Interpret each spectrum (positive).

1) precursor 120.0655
vs (over 60%): [74.060 [C3H8NO+ (loss of CH2O2)]]
s (25 to 60%): [56.050 [C3H6N+ (loss of CH2O2 + H2O)] 102.055 [C4H8NO2+ (loss of H2O)]]
m (5 to 25%): [72.081 84.044 [C4H6NO+ (loss of 2 H2O)] 120.065 [C4H10NO3+ precursor]]
The ion is C4H10NO3+. Likely class: Carboxylic acids and derivatives.

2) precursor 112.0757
vs (over 60%): [84.044 [C4H6NO+ (loss of C2H4)] 112.076 [C6H10NO+ precursor]]
m (5 to 25%): [70.065 [C4H8N+ (loss of C2H2O)] 107.001]
The ion is C6H10NO+.

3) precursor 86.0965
vs (over 60%): [69.070 [C5H9+ (loss of NH3)] 86.096 [C5H12N+ precursor]]
s (25 to 60%): [71.073]
m (5 to 25%): [56.050 [C3H6N+ (loss of C2H6)] 57.058 58.065 [C3H8N+ (loss of C2H4)] 69.034]
The ion is C5H12N+. Possibly formed in the source.

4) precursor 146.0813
vs (over 60%): [116.071 [C5H10NO2+ (loss of CH2O)] 118.086 [C5H12NO2+ (loss of CO)] 132.102]
s (25 to 60%): [112.076 130.050 [C5H8NO3+ (loss of CH4)] 130.086 146.081 [C6H12NO3+ precursor]]
m (5 to 25%): [84.044 [C4H6NO+ (loss of C2H6O2)] 85.028 [C4H5O2+ (loss of C2H7NO)] 87.044 [C4H7O2+ (loss of C2H5NO)] 97.028 [C5H5O2+ (loss of CH7NO)] 110.071 114.091 117.074 119.090 120.066 [C4H10NO3+ (loss of C2H2)] 128.071 [C6H10NO2+ (loss of H2O)]]
w (up to 5%): [81.034 113.079 115.087 129.074 129.102 131.053 131.090 133.061 133.097 133.105 134.045 136.076]
The ion is C6H12NO3+.

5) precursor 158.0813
vs (over 60%): [112.076 [C6H10NO+ (loss of CH2O2)] 158.081 [C7H12NO3+ precursor]]
m (5 to 25%): [84.044 [C4H6NO+ (loss of C3H6O2)] 125.003]
Likely formula C7H11NO3 ([M+H]+, ion C7H12NO3+).
Possible structures for C7H13NO4 [M+H-H2O]+ (probability): 2-aminoheptanedioic acid, NC(CCCCC(=O)O)C(=O)O (0.11) | not listed (0.89)

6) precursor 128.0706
vs (over 60%): [82.065 [C5H8N+ (loss of CH2O2)] 128.071 [C6H10NO2+ precursor]]
s (25 to 60%): [110.060 [C6H8NO+ (loss of H2O)]]
m (5 to 25%): [55.054 [C4H7+ (loss of C2H3NO2)] 67.054 [C5H7+ (loss of CH3NO2)] 74.060 [C3H8NO+ (loss of C3H2O)] 83.049 [C5H7O+ (loss of CH3NO)] 84.044 [C4H6NO+ (loss of C2H4O)] 86.060 [C4H8NO+ (loss of C2H2O)] 100.076 [C5H10NO+ (loss of CO)] 111.044 [C6H7O2+ (loss of NH3)]]
w (up to 5%): [55.018 [C3H3O+ (loss of C3H7NO)] 68.050 [C4H6N+ (loss of C2H4O2)]]
The ion is C6H10NO2+.

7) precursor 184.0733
vs (over 60%): [184.073 [C5H15NO4P+ precursor]]
s (25 to 60%): [86.096 [C5H12N+ (loss of H3PO4)] 125.000 [C2H6O4P+ (loss of C3H9N)]]
m (5 to 25%): [60.081 [C3H10N+ protonated trimethylamine]]
C5H15NO4P, seen as [M]+; assigned to Phosphocholine, C[N+](C)(C)CCOP(=O)([O-])O.
Possible structures for C5H14NO4P [M]+ (probability): Phosphocholine, C[N+](C)(C)CCOP(=O)([O-])O (0.96) | not listed (0.04)

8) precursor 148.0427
vs (over 60%): [58.995 [C2H3S+ (loss of C3H7NO2)] 84.044 [C4H6NO+ (loss of CH4OS)] 85.011 [C4H5S+ (loss of CH5NO2)] 86.990 [C3H3OS+ (loss of C2H7NO)] 102.037 [C4H8NS+ (loss of CH2O2)]]
s (25 to 60%): [76.022 [C2H6NS+ (loss of C3H4O2)] 102.055 [C4H8NO2+ (loss of CH2S)] 105.000 [C3H5O2S+ (loss of C2H5N)] 131.016 [C5H7O2S+ (loss of NH3)] 148.043 [C5H10NO2S+ precursor]]
m (5 to 25%): [130.050]
The ion is C5H10NO2S+. Likely class: Carboxylic acids and derivatives.

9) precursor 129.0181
vs (over 60%): [129.018 [C5H5O4+ precursor]]
s (25 to 60%): [111.008 [C5H3O3+ (loss of H2O)]]
m (5 to 25%): [110.009]
The ion is C5H5O4+. Possibly formed in the source.

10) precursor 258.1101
vs (over 60%): [104.107 [C5H14NO+]]
s (25 to 60%): [258.110 [C8H21NO6P+ precursor]]
m (5 to 25%): [86.096 [C5H12N+] 125.000 [C2H6O4P+] 184.073 [C5H15NO4P+ (loss of C3H6O2)]]
w (up to 5%): [60.081 [C3H10N+]]
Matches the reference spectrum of Glycero-3-phosphocholine. Formula C8H21NO6P, ion [M]+, structure C[N+](C)(C)CCOP(=O)(O)OCC(O)CO. Class: Lipids and lipid-like molecules / Glycerophospholipids. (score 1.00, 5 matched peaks).

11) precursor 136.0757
vs (over 60%): [91.054 [C7H7+ (loss of CH3NO)]]
s (25 to 60%): [119.049 [C8H7O+ (loss of NH3)] 136.076 [C8H10NO+ precursor]]
The ion is C8H10NO+. Possibly formed in the source.

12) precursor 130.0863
vs (over 60%): [116.071 [C5H10NO2+ (loss of CH2)]]
s (25 to 60%): [104.071 [C4H10NO2+ (loss of C2H2)] 112.076 [C6H10NO+ (loss of H2O)] 118.086]
m (5 to 25%): [84.044 [C4H6NO+ (loss of C2H6O)] 87.044 [C4H7O2+ (loss of C2H5N)] 98.984 117.074 120.066 128.071 130.086 [C6H12NO2+ precursor]]
w (up to 5%): [81.034 85.028 97.028 105.074 110.071 113.079 114.091 115.087 119.090]
The ion is C6H12NO2+.

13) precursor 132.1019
vs (over 60%): [116.071 [C5H10NO2+ (loss of CH4)]]
s (25 to 60%): [118.086 [C5H12NO2+ (loss of CH2)] 132.102 [C6H14NO2+ precursor]]
m (5 to 25%): [84.044 [C4H6NO+ (loss of C2H8O)] 87.044 [C4H7O2+ (loss of C2H7N)] 98.984 112.076 117.074 120.066 128.071 130.050 130.086]
w (up to 5%): [81.034 85.028 97.028 110.071 113.079 114.091 [C6H12NO+ (loss of H2O)] 115.087 119.090 129.102]
The ion is C6H14NO2+.

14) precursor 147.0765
vs (over 60%): [84.044 [C4H6NO+ (loss of CH5NO2)] 84.081 130.050 [C5H8NO3+ (loss of NH3)]]
m (5 to 25%): [101.071 [C4H9N2O+ (loss of CH2O2)] 130.086]
w (up to 5%): [102.055 [C4H8NO2+ (loss of CH3NO)] 147.077 [C5H11N2O3+ precursor]]
Glutamine, C5H10N2O3, [M+H]+, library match (level 2). SMILES C(CC(N)C(=O)O)C(=N)O. Belongs to Organic acids and derivatives / Carboxylic acids and derivatives. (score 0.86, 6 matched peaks).

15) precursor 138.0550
vs (over 60%): [138.055 [C7H8NO2+ precursor]]
s (25 to 60%): [94.065 [C6H8N+ (loss of CO2)]]
m (5 to 25%): [120.044 [C7H6NO+ (loss of H2O)]]
w (up to 5%): [53.039 [C4H5+ (loss of C3H3NO2)]]
The ion is C7H8NO2+.

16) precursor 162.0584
vs (over 60%): [102.055 [C4H8NO2+ (loss of C2H4S)] 116.053 [C5H10NS+ (loss of CH2O2)]]
s (25 to 60%): [56.050 [C3H6N+] 73.011 [C3H5S+ (loss of C3H7NO2)] 75.026 [C3H7S+ (loss of C3H5NO2)] 90.037 [C3H8NS+ (loss of C3H4O2)] 162.058 [C6H12NO2S+ precursor]]
m (5 to 25%): [70.065 [C4H8N+ (loss of C2H4O2S)] 74.024 [C2H4NO2+ (loss of C4H8S)] 74.060 [C3H8NO+ (loss of C3H4OS)] 84.015 116.017 [C4H6NOS+ (loss of C2H6O)] 120.066 134.036 149.012]
The ion is C6H12NO2S+.

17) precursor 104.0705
vs (over 60%): [104.071 [C4H10NO2+ precursor]]
s (25 to 60%): [86.060 [C4H8NO+ (loss of H2O)] 87.044 [C4H7O2+ (loss of NH3)]]
m (5 to 25%): [84.044 90.055 [C3H8NO2+ (loss of CH2)]]
w (up to 5%): [88.039 88.047]
The ion is C4H10NO2+.

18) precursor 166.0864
vs (over 60%): [120.081 [C8H10N+ (loss of CH2O2)]]
w (up to 5%): [103.054 [C8H7+ (loss of CH5NO2)] 107.049 [C7H7O+ (loss of C2H5NO)] 131.049 [C9H7O+ (loss of H2O + NH3)] 149.060 [C9H9O2+ (loss of NH3)] 166.086 [C9H12NO2+ precursor]]
Phenylalanine, C9H11NO2, [M+H]+, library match (level 2). SMILES NC(Cc1ccccc1)C(=O)O. Compound class: Carboxylic acids and derivatives. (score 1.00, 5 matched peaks).
